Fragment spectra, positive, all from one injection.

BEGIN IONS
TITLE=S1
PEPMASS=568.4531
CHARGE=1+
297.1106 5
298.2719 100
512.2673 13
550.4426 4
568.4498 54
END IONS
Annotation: Formula C33H61NO6 ([M+H]+), rings plus double bonds: 4. No structure assigned. It comes off at 1950 s.
Fragment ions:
  298.2719: C18H36NO2+
  550.4426: C33H60NO5+
  568.4498: C33H62NO6+ (precursor)

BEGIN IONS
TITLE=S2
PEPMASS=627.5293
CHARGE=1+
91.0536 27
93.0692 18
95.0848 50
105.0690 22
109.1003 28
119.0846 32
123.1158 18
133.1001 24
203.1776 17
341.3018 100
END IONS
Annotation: C41H71O4+; most likely C41H72O5 as [M+H-H2O]+. No structure assigned. Class: Glycerolipids. It comes off at 1971 s.
Fragment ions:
  91.0536: C7H7+
  93.0692: C7H9+
  95.0848: C7H11+
  105.0690: C8H9+
  109.1003: C8H13+
  119.0846: C9H11+
  123.1158: C9H15+
  133.1001: C10H13+
  203.1776: C15H23+
  341.3018: C21H41O3+

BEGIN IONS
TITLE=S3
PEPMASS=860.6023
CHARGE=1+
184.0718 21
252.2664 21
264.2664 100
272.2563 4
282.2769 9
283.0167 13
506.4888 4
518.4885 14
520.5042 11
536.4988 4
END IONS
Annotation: C46H86NO13+; most likely C46H85NO13 as [M+H]+. No structure assigned. Class: Sphingolipids. It comes off at 1940 s.
Fragment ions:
  184.0718: C9H12O4+•
  252.2664: C17H34N+
  264.2664: C18H34N+
  272.2563: C16H34NO2+
  282.2769: C18H36NO+
  518.4885: C34H64NO2+
  520.5042: C34H66NO2+
  536.4988: C34H66NO3+

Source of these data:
Organism or sample type: Homo sapiens
Instrument: LTQ Orbitrap Velos
Preparation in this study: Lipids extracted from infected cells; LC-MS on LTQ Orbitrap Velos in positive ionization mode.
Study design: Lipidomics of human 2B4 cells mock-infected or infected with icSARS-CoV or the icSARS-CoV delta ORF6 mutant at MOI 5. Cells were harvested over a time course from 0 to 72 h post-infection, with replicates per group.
Run details: method: lipidomics, positive ionization, LTQ Orbitrap Velos; material: cells; dose: MOI 5; treatment: icSARS-CoV delta ORF6 mutant infection; time: 60 h post-infection; strain: 2B4
Title: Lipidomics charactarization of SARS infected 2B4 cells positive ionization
